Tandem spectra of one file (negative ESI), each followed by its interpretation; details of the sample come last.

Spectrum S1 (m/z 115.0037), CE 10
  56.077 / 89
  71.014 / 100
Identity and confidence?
The ion is C4H3O4-. This ion alone may not settle the call. Retention 5.2 min.
Peaks:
  71.014 C3H3O2- (CO2 lost)

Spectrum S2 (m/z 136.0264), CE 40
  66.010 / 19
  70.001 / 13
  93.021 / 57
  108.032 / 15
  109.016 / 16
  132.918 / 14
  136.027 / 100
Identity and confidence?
Ion C4H2N5O-, likely [M-H]- of C4H3N5O; structure open. Retention 5.2 min.

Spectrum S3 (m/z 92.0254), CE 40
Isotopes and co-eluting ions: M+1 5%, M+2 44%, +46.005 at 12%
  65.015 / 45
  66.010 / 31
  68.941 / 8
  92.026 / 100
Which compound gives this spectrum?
Ion C4H2N3-, likely [M-H]- of C4H3N3; structure open. Retention 5.2 min.
Peaks:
  92.026 precursor
  65.015 C3HN2- (HCN lost)

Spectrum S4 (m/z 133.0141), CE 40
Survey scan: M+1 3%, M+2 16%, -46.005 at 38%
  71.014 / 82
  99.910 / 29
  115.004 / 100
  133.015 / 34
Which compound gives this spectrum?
The ion is C4H5O5-. Retention 5.2 min.
Peaks:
  133.015 precursor
  115.004 C4H3O4- (H2O lost)
  71.014 C3H3O2- (CH2O3 lost)

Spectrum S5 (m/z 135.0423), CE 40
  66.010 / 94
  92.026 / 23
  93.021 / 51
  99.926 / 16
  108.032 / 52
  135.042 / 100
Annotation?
Ion C4H3N6-, likely [M-H]- of C4H4N6; structure open. Retention 5.2 min.
Structure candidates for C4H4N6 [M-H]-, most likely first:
  [1,2,4]triazolo[1,5-a][1,3,5]triazin-7-amine, Nc1ncnc2ncnn12 (0.05)
  4,6-diamino-1,3,5-triazine-2-carbonitrile, N#Cc1nc(N)nc(N)n1 (0.05)
  N=c1nc2nc[nH]nc-2[nH]1 (in silico) (0.03)
  something else (0.87)

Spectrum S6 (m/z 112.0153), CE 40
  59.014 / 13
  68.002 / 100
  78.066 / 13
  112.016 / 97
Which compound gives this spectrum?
The ion is C3H2N3O2-. Retention 5.3 min.
Peaks:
  112.016 precursor
  68.002 C2N2O-•
Structure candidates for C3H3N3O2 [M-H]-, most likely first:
  Nitroimidazole, O=[N+]([O-])c1ncc[nH]1 (0.26)
  5-nitro-1H-imidazole, O=[N+]([O-])c1cnc[nH]1 (0.03)
  something else (0.71)

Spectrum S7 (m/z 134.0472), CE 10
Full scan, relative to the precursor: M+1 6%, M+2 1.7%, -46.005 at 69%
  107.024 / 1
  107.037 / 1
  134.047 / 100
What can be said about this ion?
The ion is C5H4N5-. Retention 5.3 min.
Peaks:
  134.047 precursor
  107.037 C4H3N4- (HCN lost)

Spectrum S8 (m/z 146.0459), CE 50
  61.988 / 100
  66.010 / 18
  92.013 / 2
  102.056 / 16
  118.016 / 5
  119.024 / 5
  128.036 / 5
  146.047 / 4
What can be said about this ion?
The ion is C5H8NO4-. Retention 5.3 min.
Peaks:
  146.047 precursor
  128.036 C5H6NO3- (H2O lost)
  102.056 C4H8NO2- (CO2 lost)

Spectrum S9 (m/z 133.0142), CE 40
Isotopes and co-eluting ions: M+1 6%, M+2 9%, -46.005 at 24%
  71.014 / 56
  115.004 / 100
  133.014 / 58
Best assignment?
The ion is C4H5O5-. Retention 5.3 min.
Peaks:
  133.014 precursor
  115.004 C4H3O4- (H2O lost)
  71.014 C3H3O2- (CH2O3 lost)

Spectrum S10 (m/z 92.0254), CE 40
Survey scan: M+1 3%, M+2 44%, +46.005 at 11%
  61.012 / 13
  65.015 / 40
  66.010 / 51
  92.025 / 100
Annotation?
Ion C4H2N3-, likely [M-H]- of C4H3N3; structure open. Retention 5.3 min.
Peaks:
  92.025 precursor
  65.015 C3HN2- (HCN lost)

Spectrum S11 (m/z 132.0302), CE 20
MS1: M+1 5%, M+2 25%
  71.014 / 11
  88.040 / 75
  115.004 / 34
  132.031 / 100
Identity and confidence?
C4H7NO4, seen as [M-H]-; assigned to Aspartic acid, NC(CC(=O)O)C(=O)O. Retention 5.3 min.
Peaks:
  132.031 precursor
  115.004 C4H3O4- (NH3 lost)
  88.040 C3H6NO2- (CO2 lost)
  71.014 C3H3O2- (CH3NO2 lost)
Structure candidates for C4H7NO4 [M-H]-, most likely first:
  Aspartic acid, NC(CC(=O)O)C(=O)O (0.97)
  something else (0.03)

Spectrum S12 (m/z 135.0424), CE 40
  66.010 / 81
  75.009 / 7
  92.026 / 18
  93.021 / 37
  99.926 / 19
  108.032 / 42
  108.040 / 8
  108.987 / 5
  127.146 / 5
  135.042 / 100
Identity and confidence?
Ion C4H3N6-, likely [M-H]- of C4H4N6; structure open. Retention 5.3 min.

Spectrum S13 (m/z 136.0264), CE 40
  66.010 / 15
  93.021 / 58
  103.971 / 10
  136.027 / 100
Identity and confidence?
Ion C4H2N5O-, likely [M-H]- of C4H3N5O; structure open. Retention 5.4 min.

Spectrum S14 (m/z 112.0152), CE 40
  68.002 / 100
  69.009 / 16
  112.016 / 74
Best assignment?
Ion C3H2N3O2-, likely [M-H]- of C3H3N3O2; structure open. Retention 5.4 min.
Peaks:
  112.016 precursor
  69.009 C2HN2O- (HNCO lost)
  68.002 C2N2O-•

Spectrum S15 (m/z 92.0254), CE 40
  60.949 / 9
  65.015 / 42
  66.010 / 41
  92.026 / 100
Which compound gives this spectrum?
Ion C4H2N3-, likely [M-H]- of C4H3N3; structure open. Retention 5.4 min.
Peaks:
  92.026 precursor
  65.015 C3HN2- (HCN lost)

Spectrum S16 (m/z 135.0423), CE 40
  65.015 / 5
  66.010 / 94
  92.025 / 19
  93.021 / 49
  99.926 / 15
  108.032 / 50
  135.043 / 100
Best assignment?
Ion C4H3N6-, likely [M-H]- of C4H4N6; structure open. Retention 5.4 min.

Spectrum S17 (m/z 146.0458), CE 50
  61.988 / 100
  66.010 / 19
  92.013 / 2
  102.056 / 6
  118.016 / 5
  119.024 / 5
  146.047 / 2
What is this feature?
The ion is C5H8NO4-. Likely class: Carboxylic acids and derivatives. Retention 5.5 min.
Peaks:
  146.047 precursor
  102.056 C4H8NO2- (CO2 lost)

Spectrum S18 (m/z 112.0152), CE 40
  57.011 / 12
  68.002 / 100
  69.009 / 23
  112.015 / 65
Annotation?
Ion C3H2N3O2-, likely [M-H]- of C3H3N3O2; structure open. Retention 5.5 min.
Peaks:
  112.015 precursor
  69.009 C2HN2O- (HNCO lost)
  68.002 C2N2O-•
Structure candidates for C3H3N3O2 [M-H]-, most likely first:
  Nitroimidazole, O=[N+]([O-])c1ncc[nH]1 (0.26)
  2H-1,2,4-triazine-3,5-dione, O=c1cn[nH]c(=O)[nH]1 (0.06)
  5-nitro-1H-imidazole, O=[N+]([O-])c1cnc[nH]1 (0.05)
  something else (0.63)

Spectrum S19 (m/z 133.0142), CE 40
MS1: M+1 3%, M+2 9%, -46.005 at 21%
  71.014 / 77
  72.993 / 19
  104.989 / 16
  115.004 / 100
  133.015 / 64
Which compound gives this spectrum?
The ion is C4H5O5-. Retention 5.5 min.
Peaks:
  133.015 precursor
  115.004 C4H3O4- (H2O lost)
  72.993 C2HO3- (C2H4O2 lost)
  71.014 C3H3O2- (CH2O3 lost)

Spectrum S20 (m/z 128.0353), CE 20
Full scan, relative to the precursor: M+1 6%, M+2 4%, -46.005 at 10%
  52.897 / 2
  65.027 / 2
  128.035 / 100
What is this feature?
The ion is C5H6NO3-. This ion alone may not settle the call. Retention 5.5 min.
Peaks:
  128.035 precursor
  65.027 C4H3N-•

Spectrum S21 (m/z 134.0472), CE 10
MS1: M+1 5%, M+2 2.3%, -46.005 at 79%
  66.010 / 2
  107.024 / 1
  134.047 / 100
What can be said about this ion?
The ion is C5H4N5-. Retention 5.5 min.

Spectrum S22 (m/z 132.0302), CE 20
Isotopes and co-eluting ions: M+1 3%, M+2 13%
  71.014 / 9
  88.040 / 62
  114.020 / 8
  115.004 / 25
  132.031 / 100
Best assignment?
C4H7NO4, seen as [M-H]-; assigned to Aspartic acid, NC(CC(=O)O)C(=O)O. Likely class: Carboxylic acids and derivatives. Retention 5.5 min.
Peaks:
  132.031 precursor
  115.004 C4H3O4- (NH3 lost)
  114.020 C4H4NO3- (H2O lost)
  88.040 C3H6NO2- (CO2 lost)
  71.014 C3H3O2- (CH3NO2 lost)
Structure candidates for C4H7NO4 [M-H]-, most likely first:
  Aspartic acid, NC(CC(=O)O)C(=O)O (0.97)
  something else (0.03)

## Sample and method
Instrument: Thermo Orbitrap Exploris 120
This injection: method: QC scan range m/z 70-160; run type: pooled QC; material: Colon; chromatography: HILIC; Atlantis Premier BEH Z-HILIC Column (2.1 × 100 mm, 1.7 μm)
Dataset: Untargeted metabolomics of the colon tissues from TIGARf/f mice and TIGARf/fVil1-Cre mice
